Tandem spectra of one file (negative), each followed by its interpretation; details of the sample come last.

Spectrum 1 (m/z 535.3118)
59.014, 53 C2H3O2- | 61.988, 8 | 71.014, 14 C3H3O2-
73.029, 4 C3H5O2- | 85.030, 6 C4H5O2- | 89.024, 8 C3H5O3-
93.035, 11 C6H5O- | 101.024, 10 C4H5O3- | 113.024, 5 C5H5O3-
119.035, 3 C4H7O4- | 121.029, 2 C7H5O2- | 137.024, 23 C7H5O3-
191.056, 3 C7H11O6- | 535.312, 100 precursor
Annotation: Ion formula C26H47O11-; adduct and structure open. Confidence 0.99. CE 27.5.

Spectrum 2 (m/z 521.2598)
59.014, 21 C2H3O2- | 71.014, 31 C3H3O2- | 73.029, 10 C3H5O2-
85.029, 12 C4H5O2- | 89.024, 16 C3H5O3- | 99.009, 7 C4H3O3-
101.024, 23 C4H5O3- | 113.024, 11 C5H5O3- | 135.045, 5 C8H7O2-
161.025, 7 C9H5O3- | 161.045, 5 C6H9O5- | 191.056, 7 C7H11O6-
389.218, 21 C19H33O8- | 521.259, 100 precursor
Annotation: Ion formula C24H41O12-; adduct and structure open. Confidence 1.00. CE 27.5.

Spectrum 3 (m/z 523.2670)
78.959, 25 O3P- | 96.960, 2 | 96.970, 2
113.097, 2 | 145.029, 2 | 152.996, 38 C3H6O5P-
171.006, 3 C3H8O6P- | 195.139, 18 C12H19O2- | 227.033, 4 C6H12O7P-
277.217, 19 | 295.228, 66 C18H31O3- | 296.232, 3
431.222, 2 | 523.267, 100 precursor
Annotation: C24H44O10P-; most likely C24H45O10P as [M-H]-. No structure assigned. Confidence 0.99. CE 27.5.

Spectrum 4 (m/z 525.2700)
59.014, 100 C2H3O2- | 71.014, 60 C3H3O2- | 85.030, 12 C4H5O2-
87.009, 5 C3H3O3- | 89.024, 80 C3H5O3- | 101.024, 37 C4H5O3-
113.024, 29 C5H5O3- | 119.035, 36 C4H7O4- | 143.035, 11 C6H7O4-
161.046, 20 C6H9O5- | 179.056, 49 C6H11O6- | 239.067, 6
283.025, 13 | 465.249, 48 C25H37O8- (loss of C2H4O2)
Annotation: Best ion formula, uncertain: C27H41O10-. Confidence 0.65. CE 27.5.

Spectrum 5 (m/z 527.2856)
59.014, 13 C2H3O2- | 71.014, 19 C3H3O2- | 72.993, 6 C2HO3-
75.009, 15 C2H3O3- | 80.965, 18 | 85.029, 22 C4H5O2-
87.009, 8 C3H3O3- | 95.014, 7 C5H3O2- | 99.009, 9 C4H3O3-
113.024, 31 C5H5O3- | 249.061, 8 C9H13O8- | 267.072, 7 C9H15O9-
277.217, 50 C18H29O2- | 527.289, 100 precursor
Annotation: C27H43O10-; most likely C27H44O10 as [M-H]-. No structure assigned. Confidence 0.98. CE 27.5.
Candidates for C27H44O10 [M-H]-, with the chance of each: CCC=CCC=CCC=CCCCCCCCC(=O)OCC(O)COC1OC(C(=O)O)C(O)C(O)C1O (in silico) (0.15); CCC=CCC=CCC=CCCCCCCCC(=O)OCC(CO)OC1OC(C(=O)O)C(O)C(O)C1O (in silico) (0.03); not listed (0.82)

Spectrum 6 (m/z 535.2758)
59.014, 32 C2H3O2- | 71.014, 12 C3H3O2- | 73.029, 4 C3H5O2-
83.014, 3 | 85.029, 5 C4H5O2- | 87.009, 5 C3H3O3-
101.024, 6 C4H5O3- | 113.025, 4 | 269.212, 4
287.222, 43 C16H31O4- | 431.264, 17 | 449.275, 41 C22H41O9- (loss of C3H2O3)
491.286, 100 C24H43O10- (loss of CO2) | 492.288, 8
Annotation: Ion formula C25H43O12-; adduct and structure open. Class: Fatty Acyls. Confidence 0.99. CE 27.5.

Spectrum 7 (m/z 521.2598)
59.014, 38 C2H3O2- | 71.014, 37 C3H3O2- | 73.029, 12 C3H5O2-
85.029, 11 C4H5O2- | 89.024, 29 C3H5O3- | 99.009, 9 C4H3O3-
101.024, 28 C4H5O3- | 113.024, 13 C5H5O3- | 119.035, 8 C4H7O4-
149.045, 6 C5H9O5- | 161.045, 7 C6H9O5- | 389.218, 17 C19H33O8-
431.145, 6 | 521.260, 100 precursor
Annotation: Ion formula C24H41O12-; adduct and structure open. Confidence 1.00. CE 27.5.

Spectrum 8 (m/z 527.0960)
59.014, 52 C2H3O2- | 61.988, 14 | 68.025, 21
71.014, 13 C3H3O2- | 91.019, 15 | 101.024, 8 C4H5O3-
108.022, 12 C6H4O2-• | 135.009, 13 | 152.011, 14 C7H4O4-•
173.045, 8 C7H9O5- | 191.056, 20 C7H11O6- | 209.118, 9 C12H17O3-
243.066, 100 C14H11O4- | 447.129, 25 C22H23O10- (loss of CHClO2)
Annotation: Ion formula C23H24ClO12-; adduct and structure open. Confidence 0.91. CE 27.5.

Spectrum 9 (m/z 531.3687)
59.014, 100 C2H3O2- | 441.337, 10 C29H45O3- (loss of C3H6O3)
Annotation: Ion formula C32H51O6-; adduct and structure open. Confidence 0.98. CE 27.5.

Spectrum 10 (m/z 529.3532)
59.014, 100 C2H3O2- | 191.056, 6 C7H11O6- | 451.319, 2
469.332, 7 C30H45O4- (loss of C2H4O2) | 495.348, 3
Annotation: Best ion formula, uncertain: C32H49O6-. Confidence 0.61. CE 27.5.

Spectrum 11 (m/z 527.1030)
85.029, 5 C4H5O2- | 93.035, 3 | 135.045, 2
173.046, 3 | 179.035, 2 | 191.056, 100 C7H11O6-
192.059, 2 | 353.087, 14 C16H17O9-
Annotation: C22H23O15-; most likely C22H24O15 as [M-H]-. No structure assigned. Confidence 0.97. CE 27.5.

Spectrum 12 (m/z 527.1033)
71.014, 2 | 85.029, 6 C4H5O2- | 93.034, 2
135.045, 2 | 173.046, 2 | 191.056, 100 C7H11O6-
353.087, 12
Annotation: C22H23O15-; most likely C22H24O15 as [M-H]-. No structure assigned. Confidence 0.97. CE 27.5.

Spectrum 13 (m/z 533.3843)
59.014, 100 C2H3O2-
Annotation: Ion formula C32H53O6-; adduct and structure open. Confidence 0.91. CE 27.5.

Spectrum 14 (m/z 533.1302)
93.035, 27 C6H5O- | 96.960, 32 | 135.045, 84 C8H7O2-
137.024, 14 C7H5O3- | 167.035, 32 C8H7O4- | 173.045, 99 C7H9O5-
179.035, 26 C9H7O4- | 191.056, 100 C7H11O6- | 209.081, 15 C11H13O4-
251.092, 56 C13H15O5- | 353.087, 20 C16H17O9- | 371.098, 55 C16H19O10-
413.145, 39 | 443.155, 14
Annotation: C25H25O13-; most likely C25H26O13 as [M-H]-. No structure assigned. Confidence 1.00. CE 27.5.

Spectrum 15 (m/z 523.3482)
59.014, 27 C2H3O2- | 71.014, 28 C3H3O2- | 73.029, 5 C3H5O2-
85.029, 13 C4H5O2- | 89.024, 13 C3H5O3- | 101.024, 16 C4H5O3-
113.024, 11 C5H5O3- | 119.035, 5 C4H7O4- | 122.061, 4
152.072, 7 | 161.045, 4 C6H9O5- | 283.108, 5
361.296, 15 C20H41O5- | 523.348, 100 precursor
Annotation: C26H51O10-; most likely C26H52O10 as [M-H]-. No structure assigned. Confidence 0.95. CE 27.5.

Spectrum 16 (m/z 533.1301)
93.035, 11 C6H5O- | 111.045, 7 C6H7O2- | 135.045, 100 C8H7O2-
137.024, 10 C7H5O3- | 155.035, 13 C7H7O4- | 161.024, 23 C9H5O3-
173.045, 42 C7H9O5- | 179.035, 26 C9H7O4- | 191.056, 32 C7H11O6-
335.077, 19 C16H15O8- | 353.087, 25 C16H17O9- | 371.098, 26 C16H19O10-
515.119, 11 C25H23O12- (loss of H2O) | 533.130, 22 precursor
Annotation: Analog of 3,4-di-O-caffeoylquinic acid (O=C(C=Cc1ccc(O)c(O)c1)OC1CC(O)(C(=O)O)CC(O)C1OC(=O)C=Cc1ccc(O)c(O)c1); mass difference +18.0106, +H2O. (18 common, 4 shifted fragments) That gives C25H25O13-. Likely change: water added: a hydrated form, or a less dehydrated ion of the same compound. The formula is firmer than the structure. CE 27.5.

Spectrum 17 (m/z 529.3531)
59.014, 16 C2H3O2- | 71.050, 2 C4H7O- | 253.217, 1 C16H29O2-
254.220, 1 | 405.316, 1 | 437.307, 1 C29H41O3- (loss of C3H8O3)
451.322, 1 | 469.339, 2 | 479.296, 1
511.342, 11 | 512.345, 1 | 529.353, 100 precursor
Annotation: C32H49O6-; most likely C32H50O6 as [M-H]-. No structure assigned. Confidence 0.97. CE 27.5.

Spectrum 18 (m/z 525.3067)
59.014, 100 C2H3O2- | 61.988, 6 | 68.025, 4
71.014, 6 C3H3O2- | 73.030, 3 | 85.029, 3
101.024, 4 C4H5O3- | 113.024, 3 | 161.046, 2
301.035, 3
Annotation: C28H45O9-; most likely C28H46O9 as [M-H]-. No structure assigned. Confidence 0.95. CE 27.5.

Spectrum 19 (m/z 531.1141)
85.029, 9 C4H5O2- | 96.960, 9 | 109.029, 16 C6H5O2-
145.030, 6 C9H5O2- | 147.045, 10 C9H7O2- | 159.045, 10 C10H7O2-
191.056, 64 C7H11O6- | 229.014, 32 | 249.055, 6
267.066, 18 C16H11O4- | 277.050, 12 C17H9O4- | 295.061, 25 C17H11O5-
339.051, 100 C18H11O7- | 531.113, 22 precursor
Annotation: Ion formula C25H23O13-; adduct and structure open. Confidence 0.99. CE 27.5.

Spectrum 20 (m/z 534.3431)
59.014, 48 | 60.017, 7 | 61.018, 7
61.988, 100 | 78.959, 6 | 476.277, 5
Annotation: No annotation. CE 27.5.

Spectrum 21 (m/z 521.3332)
59.014, 37 C2H3O2- | 71.014, 31 C3H3O2- | 73.029, 8 C3H5O2-
83.014, 4 C4H3O2- | 85.029, 15 C4H5O2- | 89.024, 13 C3H5O3-
96.960, 21 | 101.024, 19 C4H5O3- | 113.024, 13 C5H5O3-
119.035, 4 C4H7O4- | 161.046, 6 C6H9O5- | 191.056, 9 C7H11O6-
359.280, 10 C20H39O5- | 521.333, 100 precursor
Annotation: C26H49O10-; most likely C26H50O10 as [M-H]-. No structure assigned. Confidence 0.96. CE 27.5.

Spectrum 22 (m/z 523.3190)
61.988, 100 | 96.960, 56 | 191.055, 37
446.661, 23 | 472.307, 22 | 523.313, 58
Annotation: Unassigned. CE 27.5.

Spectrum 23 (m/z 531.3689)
59.014, 100 C2H3O2- | 481.312, 2
Annotation: Ion formula C32H51O6-; adduct and structure open. Confidence 0.98. CE 27.5.

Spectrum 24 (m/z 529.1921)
59.014, 5 C2H3O2- | 61.988, 4 | 71.014, 5 C3H3O2-
85.029, 4 | 93.034, 3 | 101.024, 5 C4H5O3-
133.029, 24 C8H5O2- | 134.038, 8 | 135.045, 100 C8H7O2-
161.024, 55 C9H5O3- | 173.046, 3 | 179.035, 62 C9H7O4-
191.056, 8 C7H11O6- | 529.193, 88 precursor
Annotation: C24H33O13-; most likely C24H34O13 as [M-H]-. No structure assigned. Confidence 0.92. CE 27.5.
Candidates for C24H34O13 [M-H]-, with the chance of each: CCC(C)OC1OC(COC2OCC(O)(COC(=O)C=Cc3ccc(O)c(O)c3)C2O)C(O)C(O)C1O (0.10); not listed (0.90)

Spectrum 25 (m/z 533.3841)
59.014, 100 C2H3O2- | 87.045, 4 | 385.312, 5 C26H41O2-
473.364, 10 C30H49O4- (loss of C2H4O2)
Annotation: Ion formula C32H53O6-; adduct and structure open. Confidence 0.99. CE 27.5.

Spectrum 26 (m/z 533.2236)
59.014, 67 C2H3O2- | 71.014, 46 C3H3O2- | 73.029, 15 C3H5O2-
89.024, 100 C3H5O3- | 99.009, 26 C4H3O3- | 101.024, 30 C4H5O3-
125.024, 18 C6H5O3- | 131.035, 15 C5H7O4- | 135.045, 32 C8H7O2-
149.045, 56 C5H9O5- | 173.045, 30 C7H9O5- | 191.056, 39 C7H11O6-
233.066, 13 C9H13O7- | 293.088, 19 C11H17O9-
Annotation: Ion formula C24H37O13-; adduct and structure open. Class: Prenol lipids. Confidence 1.00. CE 27.5.

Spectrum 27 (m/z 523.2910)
319.227, 100 C20H31O3- | 320.231, 6
Annotation: C28H43O9-; most likely C28H44O9 as [M-H]-. No structure assigned. Confidence 0.98. CE 27.5.

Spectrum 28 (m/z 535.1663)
59.014, 100 C2H3O2- | 71.014, 77 C3H3O2- | 85.029, 14 C4H5O2-
89.024, 96 C3H5O3- | 93.034, 15 C6H5O- | 101.024, 58 C4H5O3-
113.024, 33 C5H5O3- | 119.035, 54 C4H7O4- | 125.024, 39 C6H5O3-
143.034, 14 C6H7O4- | 151.040, 91 C8H7O3- | 179.056, 33 C6H11O6-
221.066, 24 | 323.098, 63
Annotation: C22H31O15-; most likely C20H28O13 as [M+CH3COO]-. No structure assigned. Confidence 0.97. CE 27.5.
Candidates for C20H28O13 [M+CH3COO]-, with the chance of each: COC(=O)c1ccccc1OC1OC(COC2OC(CO)C(O)C(O)C2O)C(O)C(O)C1O (in silico) (0.18); not listed (0.82)

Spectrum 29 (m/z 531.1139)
93.035, 14 C6H5O- | 96.960, 29 | 109.029, 18 C6H5O2-
135.045, 18 C8H7O2- | 161.024, 14 C9H5O3- | 173.045, 23 C7H9O5-
179.035, 17 C9H7O4- | 191.056, 98 C7H11O6- | 229.014, 37
267.066, 17 C16H11O4- | 295.061, 27 C17H11O5- | 339.051, 100 C18H11O7-
353.088, 12 C16H17O9- | 531.117, 33 precursor
Annotation: Ion formula C25H23O13-; adduct and structure open. Confidence 0.99. CE 27.5.

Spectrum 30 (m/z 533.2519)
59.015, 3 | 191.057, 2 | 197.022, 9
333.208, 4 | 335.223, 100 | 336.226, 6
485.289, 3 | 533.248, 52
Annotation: No confident match or formula. CE 27.5.

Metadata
Species named by the depositors: Coffea arabica
MS platform: Q Exactive
Dataset: Reference metabolome of Coffea arabica, several tissues, redundant spectra removed
